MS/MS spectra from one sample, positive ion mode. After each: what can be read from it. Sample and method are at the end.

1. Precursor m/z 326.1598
85.0648 6 C5H9O+
88.0393 30 C3H6NO2+
127.0753 4 C7H11O2+
165.0910 4 C10H13O2+
174.0913 5 C11H12NO+
175.0753 7 C11H11O2+
177.0909 3 C11H13O2+
179.1067 3 C11H15O2+
192.1019 5 C11H14NO2+
202.0777 7
202.0862 5
206.1175 7 C12H16NO2+
207.1015 9 C12H15O3+
208.1193 4
220.0969 4 C12H14NO3+
234.1125 7 C13H16NO3+ loss of C3H8O3
248.0917 4 C13H14NO4+ loss of C3H10O2
252.1230 8 C13H18NO4+ loss of C3H6O2
262.1075 4 C14H16NO4+ loss of C2H8O2
266.1023 3 C13H16NO5+ loss of C3H8O
266.1386 20 C14H20NO4+ loss of C2H4O2
280.1180 4 C14H18NO5+ loss of C2H6O
294.0973 4
294.1336 4 C15H20NO5+ loss of CH4O
308.1128 8
308.1493 5 C16H22NO5+ loss of H2O
308.1858 4
326.1598 100 precursor
Annotation?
Likely formula C16H23NO6 ([M+H]+, ion C16H24NO6+). (p = 0.71). Observed at 3.4 min.

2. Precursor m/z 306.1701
86.0600 1 C4H8NO+
96.0807 9 C6H10N+
119.0855 1 C9H11+
126.0912 1 C7H12NO+
137.0597 1 C8H9O2+
143.0854 1 C11H11+
173.0597 1 C11H9O2+
177.0910 2 C11H13O2+
191.0703 1 C11H11O3+
202.0777 6
205.0859 3 C12H13O3+
214.0863 2
228.1020 1 C14H14NO2+ loss of C3H10O2
228.1382 6 C15H18NO+ loss of C2H6O3
246.1125 1 C14H16NO3+ loss of C3H8O
256.1331 9 C16H18NO2+ loss of CH6O2
260.1645 5 C16H22NO2+ loss of CH2O2
262.1801 1 C16H24NO2+ loss of CO2
273.1356 1
274.0346 5
274.1074 4
274.1438 17 C16H20NO3+ loss of CH4O
275.1389 1
288.1232 4
288.1594 15 C17H22NO3+ loss of H2O
289.1176 1
289.1543 2
306.1700 100 precursor
What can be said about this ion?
Likely formula C17H23NO4 ([M+H]+, ion C17H24NO4+). (p = 0.87). Observed at 3.4 min.

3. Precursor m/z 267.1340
60.0444 20 C2H6NO+
89.0597 5 C4H9O2+
120.0807 65 C8H10N+
163.0754 5 C10H11O2+
163.1117 4 C11H15O+
180.1019 100 C10H14NO2+ loss of C3H5NO2
202.0777 13
207.1128 24 C11H15N2O2+ loss of C2H4O2
221.1284 4 C12H17N2O2+ loss of CH2O2
235.1079 6 C12H15N2O3+ loss of CH4O
249.1235 8 C13H17N2O3+ loss of H2O
267.1341 25 precursor
Which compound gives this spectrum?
Likely formula C13H18N2O4 ([M+H]+, ion C13H19N2O4+). Class: Carboxylic acids and derivatives. (p = 0.95). Observed at 3.4 min.
Possible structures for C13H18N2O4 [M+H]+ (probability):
  COC(=O)C(Cc1ccccc1)NC(=O)C(N)CO (in silico) (0.19)
  COC(=O)C(Cc1ccccc1)NC(=O)C(O)CN (0.04)
  not listed (0.77)

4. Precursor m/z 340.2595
96.0807 16 C6H10N+
113.1073 9 C6H13N2+
114.0913 24 C6H12NO+
202.0777 17
209.1648 48 C12H21N2O+
226.1913 8 C12H24N3O+
227.1754 27 C12H23N2O2+
322.2490 100 C18H32N3O2+ loss of H2O
340.2595 99 precursor
Annotation?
The ion is C18H34N3O3+. Class: Lactams. (p = 0.99). Observed at 3.4 min.

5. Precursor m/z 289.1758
81.0699 10 C6H9+
84.0444 9 C4H6NO+
86.0964 57 C5H12N+
88.0757 7 C4H10NO+
109.0648 5 C7H9O+
116.0705 17 C5H10NO2+
127.0752 5 C7H11O2+
144.0655 28 C6H10NO3+
146.1175 6 C7H16NO2+
158.0811 6 C7H12NO3+
159.0652 6 C7H11O4+
169.0858 7 C9H13O3+
176.0917 100 C7H14NO4+
201.0909 5
202.0777 13
215.1067 5
229.0857 5
229.1335 11
243.1015 7
244.0968 7
257.1284 16
271.1077 11
271.1441 8
289.1760 11 precursor
Best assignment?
Likely formula C13H24N2O5 ([M+H]+, ion C13H25N2O5+). (p = 0.95). Observed at 3.4 min.

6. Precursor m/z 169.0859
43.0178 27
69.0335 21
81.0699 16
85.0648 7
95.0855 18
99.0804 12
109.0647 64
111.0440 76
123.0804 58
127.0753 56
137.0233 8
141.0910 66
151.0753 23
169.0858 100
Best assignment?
No annotation. Observed at 3.4 min.

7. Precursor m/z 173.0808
67.0542 20 C5H7+
71.0491 14 C4H7O+
79.0542 12 C6H7+ loss of C2H6O4
85.0648 77 C5H9O+ loss of C3H4O3
95.0491 40 C6H7O+ loss of C2H6O3
113.0596 55 C6H9O2+ loss of C2H4O2
123.0440 100 C7H7O2+ loss of CH6O2
127.0753 73 C7H11O2+ loss of CH2O2
141.0546 16 C7H9O3+ loss of CH4O
155.0702 13 C8H11O3+ loss of H2O
159.0651 19 C7H11O4+ loss of CH2
173.0809 9 precursor
What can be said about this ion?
Likely formula C8H12O4 ([M+H]+, ion C8H13O4+). (p = 0.89). Observed at 3.5 min.

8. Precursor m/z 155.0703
67.0542 37 C5H7+ loss of C3H4O3
79.0542 23 C6H7+ loss of C2H4O3
81.0699 8 C6H9+ loss of C2H2O3
85.0648 63 C5H9O+ loss of C3H2O2
90.9477 5
95.0491 72 C6H7O+ loss of C2H4O2
95.0855 19
109.0647 18 C7H9O+ loss of CH2O2
109.1011 10
111.0804 5 C7H11O+ loss of CO2
113.0597 6 C6H9O2+ loss of C2H2O
113.9636 19
123.0440 100 C7H7O2+ loss of CH4O
127.0753 12 C7H11O2+ loss of CO
131.9742 9
137.0597 6 C8H9O2+ loss of H2O
137.0961 22
141.0546 7 C7H9O3+ loss of CH2
155.0703 25 precursor
What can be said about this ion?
The ion is C8H11O3+. Another ion of the same compound would help confirm this. (p = 0.97). Observed at 3.5 min.

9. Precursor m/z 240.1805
59.0492 73 C3H7O+
103.0753 100 C5H11O2+ (*CCOCCOC)
147.1015 16 C7H15O3+ (*CCOCCOCCOC)
223.1539 14 C10H23O5+ loss of NH3
Best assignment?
Tetraglyme, COCCOCCOCCOCCOC; C10H22O5, [M+NH4]+. No standard was run. (p = 0.99). Observed at 3.5 min.
Possible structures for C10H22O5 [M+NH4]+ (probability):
  Tetraglyme, COCCOCCOCCOCCOC (0.99)
  not listed (0.01)

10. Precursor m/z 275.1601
84.0444 24 C4H6NO+
86.0964 100 C5H12N+
130.0499 9 C5H8NO3+
146.1176 80 C7H16NO2+
198.1125 5 C10H16NO3+ loss of C2H7NO2
202.0777 8
212.1281 8 C11H18NO3+ loss of CH5NO2
214.1226 5
258.1127 5
258.1336 14 C12H20NO5+ loss of NH3
275.1605 11 precursor
Which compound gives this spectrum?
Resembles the [M+H]+ spectrum of gamma-Glutamylleucine (CC(C)CC(NC(=O)CCC(N)C(=O)O)C(=O)O, m/z 261.1445); the precursor differs by +CH2. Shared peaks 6, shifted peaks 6. Formula C12H22N2O5, [M+H]+. Suggests one more CH2 (methylated form or homolog). Observed at 3.5 min.

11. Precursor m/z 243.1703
70.0651 100 C4H8N+
72.0808 46 C4H10N+
84.0444 33 C4H6NO+
86.0964 6 C5H12N+
95.0855 5 C7H11+
123.0804 12
132.1019 34 C6H14NO2+
138.0914 4 C8H12NO+
146.1176 6 C7H16NO2+ loss of C5H7NO
151.0754 6 C9H11O2+ loss of C3H12N2O
155.1179 5 C8H15N2O+ loss of C4H8O2
183.1128 65 C9H15N2O2+ loss of C3H8O
202.0777 6
211.0795 7
243.1703 24 precursor
Identity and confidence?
Likely formula C12H22N2O3 ([M+H]+, ion C12H23N2O3+). (p = 0.91). Observed at 3.5 min.

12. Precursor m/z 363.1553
202.0777 25
213.1022 7 C13H13N2O+
227.1067 5 C15H15O2+
229.0862 5 C14H13O3+
229.1224 6 C15H17O2+
243.1015 6 C15H15O3+
257.1173 6 C16H17O3+
271.0964 5 C16H15O4+ loss of C2H8N2O2
271.1331 5 C17H19O3+ loss of CH4N2O3
281.1172 5
287.1390 95 C16H19N2O3+ loss of C2H4O3
289.1071 5 C16H17O5+ loss of C2H6N2O
299.0914 5 C17H15O5+ loss of CH8N2O
299.1280 8
303.1340 11 C16H19N2O4+ loss of C2H4O2
317.1021 7 C17H17O6+ loss of CH6N2
317.1384 7
317.1498 5 C17H21N2O4+ loss of CH2O2
331.0560 10
331.0927 5
331.1289 43 C17H19N2O5+ loss of CH4O
345.0968 7
345.1084 5
345.1331 9
345.1448 17 C18H21N2O5+ loss of H2O
345.1812 5
346.1285 5 C18H20NO6+ loss of NH3
363.1548 100 precursor
Annotation?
Likely formula C18H22N2O6 ([M+H]+, ion C18H23N2O6+). (p = 0.86). Observed at 3.5 min.

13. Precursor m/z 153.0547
55.0179 5 C3H3O+ loss of C5H6O2
69.0699 11 C5H9+ loss of C3O3
79.0542 7 C6H7+ loss of C2H2O3
93.0698 13
95.0491 6 C6H7O+ loss of C2H2O2
97.0647 38 C6H9O+ loss of C2O2
107.0855 11
111.0440 10 C6H7O2+ loss of C2H2O
111.0804 11
125.0596 100 C7H9O2+ loss of CO
125.0960 4
135.0804 6
143.0702 23
153.0546 35 precursor
What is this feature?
The ion is C8H9O3+. (p = 1.00). Observed at 3.5 min.

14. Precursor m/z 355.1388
170.1540 50
189.0911 55 C12H13O2+
202.0777 100
203.0704 41 C12H11O3+
203.1068 52 C13H15O2+
205.0859 44 C12H13O3+
217.0860 55 C13H13O3+
231.1016 71 C14H15O3+
245.0810 44 C14H13O4+
245.1172 60 C15H17O3+
249.1122 45 C14H17O4+
250.1074 45
259.0965 47 C15H15O4+ loss of C2H8O4
263.0915 46 C14H15O5+ loss of C3H8O3
267.1337 72
273.1124 57 C16H17O4+ loss of CH6O4
277.1071 59 C15H17O5+ loss of C2H6O3
291.0870 45 C15H15O6+ loss of C2H8O2
291.1228 76 C16H19O5+ loss of CH2O2 + H2O
309.1333 45 C16H21O6+ loss of CH2O2
319.1181 66 C17H19O6+ loss of 2 H2O
323.1240 75
323.1600 95
337.0932 50
337.1281 74 C17H21O7+ loss of H2O
337.1398 62
338.1227 60
355.1368 98 precursor
What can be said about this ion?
The ion is C17H23O8+. (p = 0.98). Observed at 3.6 min.
Possible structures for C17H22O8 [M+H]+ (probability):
  CC(=O)OCC1=C2C(=CC3(C)CCC(O)(O3)C(C)(O)CC2O)OC1=O (0.15)
  not listed (0.85)

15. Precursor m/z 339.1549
124.0756 9 C7H10NO+
201.0910 10 C13H13O2+
202.0777 20
203.1066 9 C13H15O2+
205.0858 9 C12H13O3+
215.1066 11 C14H15O2+
219.1015 9 C13H15O3+
233.0808 10 C13H13O4+
233.1171 10 C14H17O3+
247.0959 12 C14H15O4+ loss of C2H8N2O2
261.1116 10 C15H17O4+ loss of CH6N2O2
261.1227 13 C14H17N2O3+ loss of C2H6O3
262.1072 10 C14H16NO4+ loss of C2H7NO2
275.0907 13 C15H15O5+ loss of CH8N2O
275.1271 15
279.1332 22 C14H19N2O4+ loss of C2H4O2
289.1177 9 C15H17N2O4+ loss of CH6O2
293.1012 12 C15H17O6+ loss of CH6N2
293.1377 9
293.1490 11 C15H21N2O4+ loss of CH2O2
294.1335 14 C15H20NO5+ loss of CH3NO
303.1221 10
307.1285 31 C15H19N2O5+ loss of CH4O
321.0959 12
321.1326 13
321.1438 30 C16H21N2O5+ loss of H2O
322.1284 17 C16H20NO6+ loss of NH3
339.1543 100 precursor
What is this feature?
The ion is C16H23N2O6+. (p = 0.98). Observed at 3.6 min.

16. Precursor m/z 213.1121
71.0491 11 C4H7O+
91.0542 46 C7H7+
93.0698 7 C7H9+
95.0491 36 C6H7O+
97.0647 6 C6H9O+
99.0440 100 C5H7O2+
107.0854 8 C8H11+
131.0855 16 C10H11+ loss of CH6O4
135.0804 21 C9H11O+ loss of C2H6O3
149.0961 33 C10H13O+ loss of CH2O2 + H2O
153.0910 4 C9H13O2+ loss of C2H4O2
159.0804 6 C11H11O+ loss of 3 H2O
167.1066 5 C10H15O2+ loss of CH2O2
177.0910 58 C11H13O2+ loss of 2 H2O
195.1015 32 C11H15O3+ loss of H2O
202.0777 5
213.1121 16 precursor
Which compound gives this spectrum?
The ion is C11H17O4+. (p = 1.00). Observed at 3.6 min.

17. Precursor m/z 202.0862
143.0729 5
160.0757 100 C10H10NO+ loss of C2H2O
170.0600 9 C11H8NO+ loss of CH4O
202.0862 27
Which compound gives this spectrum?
The ion is C12H12NO2+. (p = 1.00). Observed at 3.6 min.

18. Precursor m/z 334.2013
70.0651 1 C4H8N+
109.0648 1 C7H9O+
120.0807 1 C8H10N+
130.0863 1 C6H12NO2+
133.0647 1 C9H9O+
176.1433 1 C12H18N+
182.1175 8 C10H16NO2+
202.0777 5
204.1380 1 C13H18NO+
222.1490 1 C13H20NO2+
243.1016 1
246.1130 1 C14H16NO3+ loss of C5H12O
253.1070 1
256.0972 1
271.1173 1
274.1072 1
288.1227 1
288.1956 1 C18H26NO2+ loss of CH2O2
289.1068 1
290.2117 1 C18H28NO2+ loss of CO2
299.1123 1
302.1027 1
316.1181 2
316.1541 1
316.1907 11 C19H26NO3+ loss of H2O
317.1132 1
317.1490 1
334.2013 100 precursor
Which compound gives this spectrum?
Likely formula C19H27NO4 ([M+H]+, ion C19H28NO4+). (p = 0.91). Observed at 3.6 min.
Possible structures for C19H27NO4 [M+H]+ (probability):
  Drotebanol, COc1ccc2c(c1OC)C13CCN(C)C(C2)C1(O)CCC(O)C3 (0.51)
  C=C1CC(O)C2C(OC(=O)C2N2CCCCC2)C2C(C)C(=O)CC12 (0.06)
  not listed (0.43)

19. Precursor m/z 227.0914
93.0699 7 C7H9+
95.0855 5 C7H11+
97.0648 5 C6H9O+
107.0491 43 C7H7O+
107.0855 7 C8H11+
109.0648 23 C7H9O+
111.0440 7 C6H7O2+
113.0597 6 C6H9O2+
121.0648 8 C8H9O+
121.1011 14
123.0804 41
135.0804 10 C9H11O+ loss of C2H4O4
139.0754 6 C8H11O2+ loss of C3H4O3
149.0597 11 C9H9O2+ loss of C2H6O3
149.0961 13 C10H13O+ loss of CH2O4
153.0546 25 C8H9O3+ loss of C3H6O2
163.0753 8 C10H11O2+ loss of CH2O2 + H2O
163.1118 8
167.0703 100 C9H11O3+ loss of C2H4O2
169.0859 29 C9H13O3+ loss of C2H2O2
181.0860 13 C10H13O3+ loss of CH2O2
191.1067 9
199.0753 7
199.1118 7
202.0777 9
209.0809 6 C11H13O4+ loss of H2O
209.1172 6
227.0907 9 precursor
Best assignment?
Likely formula C11H14O5 ([M+H]+, ion C11H15O5+). (p = 0.87). Observed at 3.6 min.

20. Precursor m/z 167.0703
43.0178 5 C2H3O+
79.0542 6 C6H7+ loss of C3H4O3
84.9597 25
93.0698 10 C7H9+ loss of C2H2O3
97.0647 5 C6H9O+ loss of C3H2O2
102.9702 4
107.0491 100 C7H7O+ loss of C2H4O2
107.0854 16
109.0647 7 C7H9O+ loss of C2H2O2
111.0440 7 C6H7O2+ loss of C3H4O
121.0647 12 C8H9O+ loss of CH2O2
121.1011 14
123.1168 4
125.0597 11 C7H9O2+ loss of C2H2O
135.0553 8
139.0753 15 C8H11O2+ loss of CO
139.1117 7
149.0597 15 C9H9O2+ loss of H2O
149.0961 8
167.0703 54 precursor
Best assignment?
The ion is C9H11O3+. (p = 1.00) Possibly an in-source product of scan 19. Observed at 3.6 min.

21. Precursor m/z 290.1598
101.0597 22 C5H9O2+
109.0647 14 C7H9O+
111.0440 13 C6H7O2+
121.1011 6
123.0804 5
127.0753 29 C7H11O2+
139.1117 17 C9H15O+
157.1223 6 C9H17O2+
167.1067 16 C10H15O2+
168.1019 7 C9H14NO2+
169.0859 100 C9H13O3+
185.1172 13 C10H17O3+
202.0777 9
227.1278 27 C12H19O4+ loss of CH5NO2
273.1331 9 C13H21O6+ loss of NH3
290.1599 8 precursor
Best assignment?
The ion is C13H24NO6+. (p = 0.99). Observed at 3.6 min.

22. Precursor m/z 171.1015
43.0178 25
55.0179 4
79.0542 10 C6H7+ loss of C3H8O3
83.0491 4 C5H7O+ loss of C4H8O2
83.0855 17 C6H11+ loss of C3H4O3
93.0698 64 C7H9+ loss of C2H6O3
95.0491 28 C6H7O+ loss of C3H8O2
107.0855 46 C8H11+ loss of CH2O2 + H2O
111.0440 5
111.0804 40 C7H11O+ loss of C2H4O2
117.0698 5
125.0961 8 C8H13O+ loss of CH2O2
135.0804 97 C9H11O+ loss of 2 H2O
153.0910 100 C9H13O2+ loss of H2O
171.1016 8 precursor
Which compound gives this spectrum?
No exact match. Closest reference: a known compound, CC=CC(CC(=O)O)CC(=O)O ([M+H]+ 173.0808), shifted by -1.9793 (+CH2 -O). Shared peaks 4, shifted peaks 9. Ion C9H15O3+, neutral C9H14O3. The link is tentative. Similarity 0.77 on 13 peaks. Observed at 3.7 min.

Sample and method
Acquired on: Orbitrap Exploris 120
Preparation in this study: Positive mode LC-MS/MS on an Orbitrap Exploris 120, data-dependent MS2 acquisition.
Material: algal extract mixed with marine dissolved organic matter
Method: positive mode, MS2, Orbitrap Exploris 120
Study: DOM Interlab LCMS Study - Lab 19
